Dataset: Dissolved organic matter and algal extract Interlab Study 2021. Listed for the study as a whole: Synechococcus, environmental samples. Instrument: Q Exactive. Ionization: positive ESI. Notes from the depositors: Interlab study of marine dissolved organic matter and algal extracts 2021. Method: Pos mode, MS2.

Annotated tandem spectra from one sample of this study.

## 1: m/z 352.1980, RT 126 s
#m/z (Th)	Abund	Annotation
174.1132	999	C8H16NO3+ (loss of C7H14O5)
88.0767	417	C4H10NO+
112.0765	401	C6H10NO+
74.0612	378	C3H8NO+
118.0869	319	C5H12NO2+
160.0975	289	C7H14NO3+ (loss of C8H16O5)
132.1025	280	C6H14NO2+
335.1261	208
98.0609	185	C5H8NO+
320.1714	176	C14H26NO7+ (loss of CH4O)
142.0869	154	C7H12NO2+
85.0293	151	C4H5O2+
70.0663	150	C4H8N+
156.1027	127	C8H14NO2+ (loss of C7H16O6)
83.0501	113	C5H7O+
335.0889	113
84.0817	113	C5H10N+
100.0767	109	C5H10NO+
114.0924	108	C6H12NO+
84.0455	107	C4H6NO+
72.0818	102	C4H10N+
130.0871	100	C6H12NO2+
175.1167	100
334.1378	97
102.0559	96	C4H8NO2+
58.0662	95	C3H8N+
110.0609	93	C6H8NO+
138.0556	92	C7H8NO2+
86.0611	87	C4H8NO+
87.0450	83	C4H7O2+
99.0448	80	C5H7O2+
124.0764	79	C7H10NO+
116.0714	75	C5H10NO2+
307.0919	70
307.1292	70
289.1175	68
Ion C15H30NO8+, likely [M+H]+ of C15H29NO8; structure open. Likely class: Organooxygen compounds.

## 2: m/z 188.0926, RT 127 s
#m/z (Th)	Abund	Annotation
84.0454	999	C4H6NO+ (loss of C4H8O3)
128.0712	601	C6H10NO2+ (loss of C2H4O2)
188.0926	576	precursor
130.0869	507	C6H12NO2+ (loss of C2H2O2)
111.0449	360	C6H7O2+ (loss of C2H7NO2)
126.0557	303	C6H8NO2+ (loss of C2H6O2)
83.0502	295	C5H7O+ (loss of C3H7NO3)
112.0765	267	C6H10NO+ (loss of C2H4O3)
170.0818	254	C8H12NO3+ (loss of H2O)
69.0346	253	C4H5O+ (loss of C4H9NO3)
146.0818	245	C6H12NO3+ (loss of C2H2O)
85.0294	231	C4H5O2+ (loss of C4H9NO2)
60.0456	213	C2H6NO+ (loss of C6H8O3)
110.0609	212	C6H8NO+ (loss of C2H6O3)
86.0974	189	C5H12N+ (loss of C3H2O4)
86.0611	139	C4H8NO+ (loss of C4H6O3)
72.0455	132	C3H6NO+ (loss of C5H8O3)
129.0553	121	C6H9O3+ (loss of C2H5NO)
100.0767	109	C5H10NO+ (loss of C3H4O3)
84.0817	105	C5H10N+ (loss of C3H4O4)
140.0712	79	C7H10NO2+ (loss of CH4O2)
143.1184	76
87.0451	76	C4H7O2+ (loss of C4H7NO2)
170.1186	64
70.0662	63	C4H8N+ (loss of C4H6O4)
72.0819	60	C4H10N+ (loss of C4H4O4)
97.0294	60	C5H5O2+ (loss of C3H9NO2)
132.1023	60	C6H14NO2+ (loss of C2O2)
82.0662	59	C5H8N+ (loss of C3H6O4)
116.0714	59	C5H10NO2+ (loss of C3H4O2)
71.0502	57	C4H7O+ (loss of C4H7NO3)
88.0403	56	C3H6NO2+ (loss of C5H8O2)
75.0452	56	C3H7O2+ (loss of C5H7NO2)
102.0559	55	C4H8NO2+ (loss of C4H6O2)
88.0767	53	C4H10NO+ (loss of C4H4O3)
99.0445	53	C5H7O2+ (loss of C3H7NO2)
Composition C8H14NO4+; not identified further.

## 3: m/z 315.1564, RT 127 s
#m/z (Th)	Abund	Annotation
315.1584	999	precursor
70.0662	191	C4H8N+
72.0818	89	C4H10N+
116.0712	85	C5H10NO2+ (loss of C9H13NO4)
84.0818	81	C5H10N+
300.1324	68	C13H20N2O6+•
83.0502	66	C5H7O+
270.1339	65	C13H20NO5+ (loss of CH3NO)
128.0711	64	C6H10NO2+ (loss of C8H13NO4)
227.1040	63	C10H15N2O4+ (loss of C4H8O2)
98.0608	62	C5H8NO+
111.0448	61	C6H7O2+
152.0711	60	C8H10NO2+ (loss of C6H13NO4)
140.0708	57	C7H10NO2+ (loss of C7H13NO4)
84.0454	57	C4H6NO+
136.0761	54	C8H10NO+ (loss of C6H13NO5)
142.0870	54	C7H12NO2+ (loss of C7H11NO4)
88.0401	53	C3H6NO2+
297.1468	53	C14H21N2O5+ (loss of H2O)
110.0607	53	C6H8NO+
86.0973	51	C5H12N+
102.0557	49	C4H8NO2+
297.1114	49
86.0609	49	C4H8NO+
126.0553	48	C6H8NO2+ (loss of C8H15NO4)
255.1359	45	C12H19N2O4+ (loss of C2H4O2)
180.0664	45	C9H10NO3+ (loss of C5H13NO3)
298.0932	45
95.0500	45	C6H7O+
136.0623	45
129.1026	44	C6H13N2O+ (loss of C8H10O5)
82.0661	43	C5H8N+
269.1517	42	C13H21N2O4+ (loss of CH2O2)
206.0814	41	C11H12NO3+ (loss of C3H11NO3)
96.0453	41	C5H6NO+
114.0555	40	C5H8NO2+
Ion C14H23N2O6+, likely [M+H]+ of C14H22N2O6; structure open.

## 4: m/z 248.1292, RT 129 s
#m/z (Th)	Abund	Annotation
248.1295	999	precursor
72.0819	219	C4H10N+ (loss of C10H8O3)
118.0870	141	C5H12NO2+ (loss of C9H6O)
84.0454	118	C4H6NO+ (loss of C10H12O2)
184.0978	45	C9H14NO3+ (loss of C5H4)
231.1149	38
130.0504	37	C5H8NO3+ (loss of C9H10)
111.0449	26	C6H7O2+ (loss of C8H11NO)
230.1196	25	C14H16NO2+ (loss of H2O)
83.0502	24	C5H7O+ (loss of C9H11NO2)
128.0715	24	C6H10NO2+ (loss of C8H8O)
95.0500	21	C6H7O+ (loss of C8H11NO2)
156.1029	20	C8H14NO2+ (loss of C6H4O)
203.1194	20
116.0717	20	C5H10NO2+ (loss of C9H8O)
202.1246	20	C13H16NO+ (loss of CH2O2)
69.0347	19	C4H5O+ (loss of C10H13NO2)
99.0451	19	C5H7O2+ (loss of C9H11NO)
86.0974	19	C5H12N+ (loss of C9H6O3)
232.1347	18
84.0818	18	C5H10N+ (loss of C9H8O3)
170.0818	17	C8H12NO3+ (loss of C6H6)
70.0661	17	C4H8N+ (loss of C10H10O3)
224.9271	17
98.0607	16	C5H8NO+ (loss of C9H10O2)
120.0816	16	C8H10N+ (loss of C6H8O3)
202.0878	16	C12H12NO2+ (loss of C2H6O)
97.0661	16	C6H9O+ (loss of C8H9NO2)
230.1002	15
102.0559	15	C4H8NO2+ (loss of C10H10O)
97.0297	15	C5H5O2+ (loss of C9H13NO)
119.0907	14
127.0397	14	C6H7O3+ (loss of C8H11N)
86.0611	14	C4H8NO+ (loss of C10H10O2)
126.0551	14	C6H8NO2+ (loss of C8H10O)
73.0852	14
Composition C14H18NO3+; not identified further. Likely class: Carboxylic acids and derivatives.

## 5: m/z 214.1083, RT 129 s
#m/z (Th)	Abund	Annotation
214.1073	999	precursor
168.1026	989	C9H14NO2+ (loss of CH2O2)
113.0007	790
122.0972	570	C8H12N+ (loss of C2H4O4)
80.0506	277	C5H6N+ (loss of C5H10O4)
126.0557	269	C6H8NO2+ (loss of C4H8O2)
123.0813	252
86.0975	223	C5H12N+ (loss of C5H4O4)
150.0921	212	C9H12NO+ (loss of CH2O2 + H2O)
154.0870	195	C8H12NO2+ (loss of C2H4O2)
196.1336	193
196.0971	193	C10H14NO3+ (loss of H2O)
95.0866	184	C7H11+ (loss of C3H5NO4)
72.0819	177	C4H10N+ (loss of C6H6O4)
70.0663	175	C4H8N+ (loss of C6H8O4)
74.0247	169	C2H4NO2+ (loss of C8H12O2)
83.0502	140	C5H7O+ (loss of C5H9NO3)
149.9411	135
71.0503	131	C4H7O+ (loss of C6H9NO3)
116.0714	120	C5H10NO2+ (loss of C5H6O2)
111.0451	112	C6H7O2+ (loss of C4H9NO2)
128.0715	111	C6H10NO2+ (loss of C4H6O2)
114.0558	109	C5H8NO2+ (loss of C5H8O2)
95.0501	108	C6H7O+ (loss of C4H9NO3)
81.0709	101	C6H9+ (loss of C4H7NO4)
84.0454	98	C4H6NO+ (loss of C6H10O3)
112.0400	93	C5H6NO2+ (loss of C5H10O2)
109.0654	88	C7H9O+ (loss of C3H7NO3)
140.0717	88	C7H10NO2+ (loss of C3H6O2)
154.0507	86	C7H8NO3+ (loss of C3H8O)
156.0657	84	C7H10NO3+ (loss of C3H6O)
173.0926	80
108.0812	72	C7H10N+ (loss of C3H6O4)
169.1046	72
164.1068	68
168.0654	67
Ion C10H16NO4+, likely [M+H]+ of C10H15NO4; structure open.

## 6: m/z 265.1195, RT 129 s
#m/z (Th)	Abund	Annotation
265.1205	999	precursor
247.1089	241	C13H15N2O3+ (loss of H2O)
219.1148	43	C12H15N2O2+ (loss of CH2O2)
248.0892	37
221.1286	29	C12H17N2O2+ (loss of CO2)
86.0974	29	C5H12N+ (loss of C8H5NO4)
204.1030	27	C12H14NO2+ (loss of CH3NO2)
206.1188	26	C12H16NO2+ (loss of CHNO2)
84.0818	22	C5H10N+ (loss of C8H7NO4)
83.0503	20	C5H7O+ (loss of C8H10N2O3)
205.0988	19	C11H13N2O2+ (loss of C2H4O2)
176.1080	19	C11H14NO+ (loss of C2H3NO3)
220.0980	19	C12H14NO3+ (loss of CH3NO)
120.0817	19	C8H10N+ (loss of C5H7NO4)
70.0663	16	C4H8N+ (loss of C9H9NO4)
127.0395	16	C6H7O3+ (loss of C7H10N2O)
178.0871	16	C10H12NO2+ (loss of C3H5NO2)
84.0456	15	C4H6NO+ (loss of C9H11NO3)
202.0875	15	C12H12NO2+ (loss of CH5NO2)
111.0450	15	C6H7O2+ (loss of C7H10N2O2)
248.1328	15
128.0717	14	C6H10NO2+ (loss of C7H7NO2)
229.0996	14	C13H13N2O2+ (loss of 2 H2O)
126.0558	14	C6H8NO2+ (loss of C7H9NO2)
152.0714	14	C8H10NO2+ (loss of C5H7NO2)
87.0453	14	C4H7O2+ (loss of C9H10N2O2)
136.0766	13	C8H10NO+ (loss of C5H7NO3)
122.0722	13
247.0714	13
220.1347	13
94.0660	13	C6H8N+ (loss of C7H9NO4)
130.0871	13	C6H12NO2+ (loss of C7H5NO2)
201.1038	13	C12H13N2O+ (loss of CH2O2 + H2O)
162.0919	13	C10H12NO+ (loss of C3H5NO3)
72.0819	13	C4H10N+ (loss of C9H7NO4)
112.0766	13	C6H10NO+ (loss of C7H7NO3)
Composition C13H17N2O4+; not identified further.

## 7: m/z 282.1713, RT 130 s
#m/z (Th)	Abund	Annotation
282.1721	999	precursor
120.0816	117	C8H10N+ (loss of C7H14O4)
259.0168	91
111.0449	65	C6H7O2+ (loss of C9H17NO2)
265.1199	60
136.0624	56
263.1044	53
134.0967	49	C9H12N+ (loss of C6H12O4)
237.1236	46
264.1615	40	C15H22NO3+ (loss of H2O)
237.0890	35
264.1270	32
83.0503	32	C5H7O+ (loss of C10H17NO3)
110.0611	30	C6H8NO+ (loss of C9H16O3)
136.0762	27	C8H10NO+ (loss of C7H14O3)
84.0817	27	C5H10N+ (loss of C10H14O4)
265.0844	24
219.1145	23
70.0662	23	C4H8N+
192.1026	23	C11H14NO2+ (loss of C4H10O2)
100.0765	22	C5H10NO+ (loss of C10H14O3)
138.0556	22	C7H8NO2+ (loss of C8H16O2)
221.0940	22
152.0714	21	C8H10NO2+ (loss of C7H14O2)
95.0503	21	C6H7O+ (loss of C9H17NO3)
263.1393	20
72.0818	20	C4H10N+
265.1584	20
126.0559	20	C6H8NO2+ (loss of C9H16O2)
264.0861	20
223.1092	20
193.0984	19
180.0891	19
222.1138	19	C12H16NO3+ (loss of C3H8O)
84.0454	19	C4H6NO+ (loss of C11H18O3)
218.0831	18
Composition C15H24NO4+; not identified further.

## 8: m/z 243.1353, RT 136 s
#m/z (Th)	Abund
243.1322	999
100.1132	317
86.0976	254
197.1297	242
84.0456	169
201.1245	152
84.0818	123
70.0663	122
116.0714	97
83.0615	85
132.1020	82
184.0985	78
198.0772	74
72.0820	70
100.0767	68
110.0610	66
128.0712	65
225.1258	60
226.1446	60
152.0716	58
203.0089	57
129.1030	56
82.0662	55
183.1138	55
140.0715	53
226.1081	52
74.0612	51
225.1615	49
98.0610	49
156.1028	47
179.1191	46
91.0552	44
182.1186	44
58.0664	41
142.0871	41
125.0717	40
No annotation.

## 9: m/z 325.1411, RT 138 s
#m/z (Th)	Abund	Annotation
325.1425	999	precursor
307.1310	199	C15H19N2O5+ (loss of H2O)
307.0944	104
289.1205	69	C15H17N2O4+ (loss of 2 H2O)
308.0779	67
308.1189	61
120.0816	56	C8H10N+
265.1195	50	C13H17N2O4+ (loss of C2H4O2)
85.0296	50	C4H5O2+
247.1096	47	C13H15N2O3+ (loss of C2H6O3)
293.0624	45
136.0765	44	C8H10NO+ (loss of C7H11NO5)
138.0557	42	C7H8NO2+ (loss of C8H13NO4)
70.0664	42	C4H8N+
279.0997	41	C13H15N2O5+ (loss of C2H6O)
95.0500	41	C6H7O+
84.0819	41	C5H10N+
263.1403	38	C14H19N2O3+ (loss of CH2O3)
279.1357	38	C14H19N2O4+ (loss of CH2O2)
311.0728	37
194.1048	37
69.0347	37	C4H5O+
263.1026	36
124.0762	36	C7H10NO+
281.1153	35	C13H17N2O5+ (loss of C2H4O)
150.0923	33	C9H12NO+ (loss of C6H9NO5)
307.1664	33
261.1243	32	C14H17N2O3+ (loss of CH2O2 + H2O)
110.0608	32	C6H8NO+
280.0842	31	C13H14NO6+ (loss of C2H7N)
190.0869	30	C11H12NO2+ (loss of C4H9NO4)
261.0896	30	C13H13N2O4+ (loss of C2H8O2)
234.0773	30	C12H12NO4+ (loss of C3H9NO2)
74.0613	28	C3H8NO+
162.0918	28	C10H12NO+ (loss of C5H9NO5)
164.0714	28	C9H10NO2+ (loss of C6H11NO4)
Composition C15H21N2O6+; not identified further.
Candidates for C15H20N2O6 [M+H]+, with the chance of each: Quinoxalinedione + 2Methyl +, Cc1cc2[nH]c(=O)c(=O)n(CC(O)C(O)C(O)CO)c2cc1C, p=10% | other, p=90%

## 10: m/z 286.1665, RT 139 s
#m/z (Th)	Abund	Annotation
286.1671	999	precursor
226.1448	684	C12H20NO3+ (loss of C2H4O2)
70.0663	185	C4H8N+
212.1290	175	C11H18NO3+ (loss of C3H6O2)
86.0977	78	C5H12N+
72.0820	69	C4H10N+
128.0715	68	C6H10NO2+ (loss of C8H14O3)
116.0716	68	C5H10NO2+ (loss of C9H14O3)
111.0450	66	C6H7O2+ (loss of C8H17NO3)
268.1561	60	C14H22NO4+ (loss of H2O)
84.0819	53	C5H10N+
197.0932	49
227.1486	45
140.0714	44	C7H10NO2+ (loss of C7H14O3)
226.1089	43	C11H16NO4+ (loss of C3H8O)
84.0457	43	C4H6NO+
82.0663	42	C5H8N+
109.0657	40	C7H9O+ (loss of C7H15NO4)
112.0770	40	C6H10NO+ (loss of C8H14O4)
126.0558	38	C6H8NO2+ (loss of C8H16O3)
86.0611	38	C4H8NO+
60.0569	37
173.0934	36
240.1246	36	C12H18NO4+ (loss of C2H6O)
269.1184	35
166.0869	33	C9H12NO2+ (loss of C5H12O3)
129.1032	32
94.0662	32	C6H8N+ (loss of C8H16O5)
83.0502	31	C5H7O+
241.0824	31
135.0448	29	C8H7O2+ (loss of C6H17NO3)
180.1030	29	C10H14NO2+ (loss of C4H10O3)
241.1214	29
222.1132	28	C12H16NO3+ (loss of C2H8O2)
124.0767	28	C7H10NO+ (loss of C7H14O4)
136.0762	28	C8H10NO+ (loss of C6H14O4)
Composition C14H24NO5+; not identified further.

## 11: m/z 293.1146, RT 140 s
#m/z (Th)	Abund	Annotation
293.1155	999	precursor
249.1246	271	C13H17N2O3+ (loss of CO2)
275.1044	167	C14H15N2O4+ (loss of H2O)
231.1139	120	C13H15N2O2+ (loss of CH2O3)
275.1406	66
84.0818	60	C5H10N+
247.1095	53	C13H15N2O3+ (loss of CH2O2)
85.0297	48	C4H5O2+
72.0820	43	C4H10N+
126.0558	40	C6H8NO2+ (loss of C8H9NO3)
120.0816	36	C8H10N+ (loss of C6H7NO5)
84.0455	34	C4H6NO+
99.0451	33	C5H7O2+ (loss of C9H10N2O3)
203.1185	33	C12H15N2O+ (loss of C2H2O4)
74.0612	33	C3H8NO+
69.0347	32	C4H5O+
276.0885	32	C14H14NO5+ (loss of NH3)
127.0397	31	C6H7O3+ (loss of C8H10N2O2)
248.1306	31
136.0765	30	C8H10NO+ (loss of C6H7NO4)
70.0662	30	C4H8N+
56.0506	29	C3H6N+
87.0452	28	C4H7O2+
59.0504	28	C3H7O+
232.0976	28	C13H14NO3+ (loss of CH3NO2)
110.0607	27	C6H8NO+ (loss of C8H9NO4)
215.0827	27	C12H11N2O2+ (loss of C2H6O3)
138.0553	26	C7H8NO2+ (loss of C7H9NO3)
129.1031	26	C6H13N2O+ (loss of C8H4O4)
247.1465	26
86.0976	26	C5H12N+
124.0766	26	C7H10NO+ (loss of C7H7NO4)
230.1182	25
230.0819	25	C13H12NO3+ (loss of CH5NO2)
82.0662	25	C5H8N+
152.0713	25	C8H10NO2+ (loss of C6H7NO3)
Composition C14H17N2O5+; not identified further.

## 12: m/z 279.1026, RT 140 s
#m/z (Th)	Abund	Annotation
150.0591	999	C5H12NO2S+ (loss of C5H7NO3)
104.0539	937	C4H10NS+ (loss of C6H9NO5)
133.0325	686	C5H9O2S+ (loss of C5H10N2O3)
84.0455	605	C4H6NO+ (loss of C6H13NO4S)
149.0241	434
279.1017	412	precursor
56.0507	340	C3H6N+
120.0817	227
130.0508	214	C5H8NO3+ (loss of C5H11NO2S)
70.0663	195
261.1257	151
216.0692	130	C9H14NO3S+ (loss of CH5NO2)
168.0663	120	C8H10NO3+ (loss of C2H9NO2S)
262.0771	118	C10H16NO5S+ (loss of NH3)
57.0711	115
61.0118	114	C2H5S+
215.1396	113
136.0764	105
262.1093	103
74.0611	87	C3H8NO+
102.0558	83	C4H8NO2+ (loss of C6H11NO3S)
116.0714	78
261.0896	69
233.1314	67
122.0611	53	C7H8NO+ (loss of C3H11NO4S)
169.1344	50
217.1349	48
162.0924	48
86.0976	47
235.1092	46
170.0644	43	C8H12NOS+ (loss of C2H7NO4)
218.1194	43
111.0451	43
141.1027	41
243.1144	40
178.0871	40
Formula C10H18N2O5S, ion [M+H]+. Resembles gamma-Glutamylmethionine (CSCCC(N=C(O)CCC(N)C(=O)O)C(=O)O) but not peak for peak; possibly an isomer.

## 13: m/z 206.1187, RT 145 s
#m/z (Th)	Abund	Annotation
206.1185	999	precursor
113.0607	66	C6H9O2+ (loss of C6H7N)
120.0817	48	C8H10N+ (loss of C4H6O2)
85.0659	24	C5H9O+ (loss of C7H7NO)
149.0248	20
189.1043	20
74.0613	15	C3H8NO+ (loss of C9H8O)
188.1067	15
160.1126	15	C11H14N+ (loss of CH2O2)
88.0769	15	C4H10NO+ (loss of C8H6O)
162.0914	14	C10H12NO+ (loss of C2H4O)
111.0451	14	C6H7O2+ (loss of C6H9N)
71.0504	14	C4H7O+ (loss of C8H9NO)
116.0535	13
189.0666	11
139.0587	11
84.0454	11	C4H6NO+ (loss of C8H10O)
85.0294	11	C4H5O2+ (loss of C8H11N)
81.0345	11	C5H5O+ (loss of C7H11NO)
83.0502	11	C5H7O+ (loss of C7H9NO)
143.0713	11
58.0662	11	C3H8N+ (loss of C9H8O2)
57.0709	10	C4H9+ (loss of C8H7NO2)
178.0874	10	C10H12NO2+ (loss of C2H4)
174.0782	10
95.0500	10	C6H7O+ (loss of C6H9NO)
97.0293	9	C5H5O2+ (loss of C7H11N)
91.0551	9	C7H7+ (loss of C5H9NO2)
105.0709	8	C8H9+ (loss of C4H7NO2)
135.0811	8
99.0449	8	C5H7O2+ (loss of C7H9N)
79.0553	8	C6H7+ (loss of C6H9NO2)
190.0869	8	C11H12NO2+ (loss of CH4)
98.0610	8	C5H8NO+ (loss of C7H8O)
147.0813	8	C10H11O+ (loss of C2H5NO)
149.0839	8	C9H11NO+•
Composition C12H16NO2+; not identified further.

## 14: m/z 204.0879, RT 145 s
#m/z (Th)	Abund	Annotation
138.0557	999	C7H8NO2+ (loss of CH6O3)
126.0558	700	C6H8NO2+ (loss of C2H6O3)
144.0663	440	C6H10NO3+ (loss of C2H4O2)
84.0455	411	C4H6NO+ (loss of C4H8O4)
113.0606	364	C6H9O2+ (loss of C2H5NO3)
86.0976	295	C5H12N+ (loss of C3H2O5)
141.0916	218
98.0611	155	C5H8NO+ (loss of C3H6O4)
168.0664	146	C8H10NO3+ (loss of 2 H2O)
96.0454	118	C5H6NO+ (loss of C3H8O4)
95.0866	115	C7H11+ (loss of CH3NO5)
149.0240	106
83.0503	98	C5H7O+ (loss of C3H7NO4)
95.0501	96	C6H7O+ (loss of C2H7NO4)
97.0294	92	C5H5O2+ (loss of C3H9NO3)
186.0776	87	C8H12NO4+ (loss of H2O)
127.0399	75	C6H7O3+ (loss of C2H7NO2)
99.0451	75	C5H7O2+ (loss of C3H7NO3)
123.0814	73
204.0862	64	precursor
81.0346	61	C5H5O+ (loss of C3H9NO4)
85.0295	59	C4H5O2+ (loss of C4H9NO3)
69.0347	58	C4H5O+ (loss of C4H9NO4)
114.0640	58
60.0457	58	C2H6NO+ (loss of C6H8O4)
111.0449	57	C6H7O2+ (loss of C2H7NO3)
85.0659	56	C5H9O+ (loss of C3H5NO4)
126.0918	53	C7H12NO+ (loss of CH2O4)
81.0709	52	C6H9+ (loss of C2H5NO5)
132.1028	49	C6H14NO2+ (loss of C2O3)
61.0296	46	C2H5O2+ (loss of C6H9NO3)
57.0346	46	C3H5O+ (loss of C5H9NO4)
145.0777	41
109.0296	41	C6H5O2+ (loss of C2H9NO3)
140.0712	41	C7H10NO2+ (loss of CH2O2 + H2O)
101.0607	40
Composition C8H14NO5+; not identified further.

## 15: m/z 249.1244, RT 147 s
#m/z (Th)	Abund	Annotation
249.1256	999	precursor
231.1141	103	C13H15N2O2+ (loss of H2O)
72.0820	97	C4H10N+ (loss of C9H7NO3)
124.0767	81	C7H10NO+ (loss of C6H7NO2)
187.1244	66	C12H15N2+ (loss of CH2O3)
232.1349	61
204.1027	37	C12H14NO2+ (loss of CH3NO)
232.0974	35	C13H14NO3+ (loss of NH3)
104.0537	31
203.1198	29	C12H15N2O+ (loss of CH2O2)
56.0507	27	C3H6N+ (loss of C10H11NO3)
190.1235	26	C12H16NO+ (loss of CHNO2)
126.0559	23	C6H8NO2+ (loss of C7H9NO)
158.0975	21	C11H12N+ (loss of C2H5NO3)
218.1045	21
141.0560	21	C7H9O3+ (loss of C6H8N2)
150.0586	21
204.1391	20
140.0714	20	C7H10NO2+ (loss of C6H7NO)
70.0663	19	C4H8N+ (loss of C9H9NO3)
186.0925	18	C12H12NO+ (loss of CH5NO2)
202.0876	18	C12H12NO2+ (loss of CH5NO)
172.0998	18	C11H12N2+•
162.0925	18	C10H12NO+ (loss of C3H5NO2)
230.1193	18
205.1346	17	C12H17N2O+ (loss of CO2)
176.1081	17	C11H14NO+ (loss of C2H3NO2)
60.0456	16	C2H6NO+ (loss of C11H11NO2)
84.0454	16	C4H6NO+ (loss of C9H11NO2)
142.0871	16	C7H12NO2+ (loss of C6H5NO)
99.0452	15	C5H7O2+ (loss of C8H10N2O)
190.0876	15	C11H12NO2+ (loss of C2H5NO)
160.1132	14	C11H14N+ (loss of C2H3NO3)
113.0607	14	C6H9O2+ (loss of C7H8N2O)
144.0813	14	C10H10N+ (loss of C3H7NO3)
158.0821	14	C7H12NO3+ (loss of C6H5N)
Best ion formula, uncertain: C13H17N2O3+.

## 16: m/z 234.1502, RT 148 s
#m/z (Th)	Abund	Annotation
234.1506	999	precursor
86.0975	52	C5H12N+ (loss of C9H8O2)
74.0612	45	C3H8NO+ (loss of C11H12O)
111.0454	40	C6H7O2+ (loss of C8H13N)
217.0988	38
99.0451	31	C5H7O2+ (loss of C9H13N)
217.1363	29
83.0504	29	C5H7O+ (loss of C9H13NO)
101.0606	28	C5H9O2+ (loss of C9H11N)
97.0659	27	C6H9O+ (loss of C8H11NO)
85.0296	26	C4H5O2+ (loss of C10H15N)
216.1410	25
113.0607	22	C6H9O2+ (loss of C8H11N)
189.1035	21
125.0605	21	C7H9O2+ (loss of C7H11N)
190.1237	20	C12H16NO+ (loss of C2H4O)
120.0819	19	C8H10N+ (loss of C6H10O2)
216.1038	19
60.0456	19	C2H6NO+ (loss of C12H14O)
142.0869	18	C7H12NO2+ (loss of C7H8)
189.0675	18
175.0882	17
95.0503	17	C6H7O+ (loss of C8H13NO)
69.0348	16	C4H5O+ (loss of C10H15NO)
88.0769	15	C4H10NO+ (loss of C10H10O)
70.0662	15	C4H8N+ (loss of C10H12O2)
174.1503	15
84.0457	15	C4H6NO+ (loss of C10H14O)
176.1077	15	C11H14NO+ (loss of C3H6O)
162.0920	14	C10H12NO+ (loss of C4H8O)
187.1245	14
190.0874	14	C11H12NO2+ (loss of C3H8)
124.0768	14	C7H10NO+ (loss of C7H10O)
126.0558	14	C6H8NO2+ (loss of C8H12)
71.0504	13	C4H7O+ (loss of C10H13NO)
188.1083	13	C12H14NO+ (loss of C2H6O)
Composition C14H20NO2+; not identified further.

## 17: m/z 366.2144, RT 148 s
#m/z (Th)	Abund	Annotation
174.1135	999	C8H16NO3+ (loss of C8H16O5)
349.1047	435
349.1428	305
100.0768	279	C5H10NO+
138.0558	270	C7H8NO2+
74.0613	267	C3H8NO+
83.0502	244	C5H7O+
348.1144	217
126.0561	210	C6H8NO2+
88.0769	209	C4H10NO+
99.0449	208	C5H7O2+
321.1104	202
85.0296	192	C4H5O2+
84.0456	177	C4H6NO+
98.0612	177	C5H8NO+
303.0992	176
188.1294	173	C9H18NO3+ (loss of C7H14O5)
112.0766	170	C6H10NO+
126.0924	168	C7H12NO+
70.0663	157	C4H8N+
170.0820	147	C8H12NO3+ (loss of C8H20O5)
168.0665	144	C8H10NO3+ (loss of C8H22O5)
124.0767	143	C7H10NO+
110.0610	142	C6H8NO+
72.0819	138	C4H10N+
116.0715	137	C5H10NO2+
104.1080	133	C5H14NO+
111.0452	132	C6H7O2+
86.0975	132	C5H12N+
97.0658	127	C6H9O+
348.1540	126
142.0870	121	C7H12NO2+
331.0917	121
101.0608	117	C5H9O2+
58.0664	115	C3H8N+
87.0452	114	C4H7O2+
Ion C16H32NO8+, likely [M+H]+ of C16H31NO8; structure open. Likely class: Organooxygen compounds.

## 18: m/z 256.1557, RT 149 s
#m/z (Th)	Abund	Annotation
256.1543	999	precursor
159.0661	242	C7H11O4+ (loss of C6H11N)
238.1445	191	C13H20NO3+ (loss of H2O)
119.0348	145	C4H7O4+ (loss of C9H15N)
156.1028	84	C8H14NO2+ (loss of C5H8O2)
158.0818	61	C7H12NO3+ (loss of C6H10O)
84.0820	57	C5H10N+ (loss of C8H12O4)
101.0240	56	C4H5O3+ (loss of C9H17NO)
70.0663	55	C4H8N+ (loss of C9H14O4)
83.0504	48	C5H7O+ (loss of C8H15NO3)
124.0765	46	C7H10NO+ (loss of C6H12O3)
86.0613	38	C4H8NO+ (loss of C9H14O3)
110.0614	38	C6H8NO+ (loss of C7H14O3)
72.0822	38	C4H10N+ (loss of C9H12O4)
238.1095	37
128.0719	36	C6H10NO2+ (loss of C7H12O2)
95.0504	36	C6H7O+ (loss of C7H15NO3)
239.1435	33
86.0977	31	C5H12N+ (loss of C8H10O4)
111.0454	31	C6H7O2+ (loss of C7H15NO2)
99.0454	31	C5H7O2+ (loss of C8H15NO2)
136.0770	31	C8H10NO+ (loss of C5H12O3)
140.0717	30	C7H10NO2+ (loss of C6H12O2)
109.0662	30	C7H9O+ (loss of C6H13NO3)
126.0563	29	C6H8NO2+ (loss of C7H14O2)
84.0459	28	C4H6NO+ (loss of C9H16O3)
121.1024	28
95.0869	28	C7H11+ (loss of C6H11NO4)
114.0927	28	C6H12NO+ (loss of C7H10O3)
166.0876	27	C9H12NO2+ (loss of C4H10O2)
98.0615	27	C5H8NO+ (loss of C8H14O3)
96.0822	27	C6H10N+ (loss of C7H12O4)
58.0665	26
138.0562	26	C7H8NO2+ (loss of C6H14O2)
117.0559	26	C5H9O3+ (loss of C8H13NO)
160.0702	26
Best ion formula, uncertain: C13H22NO4+.
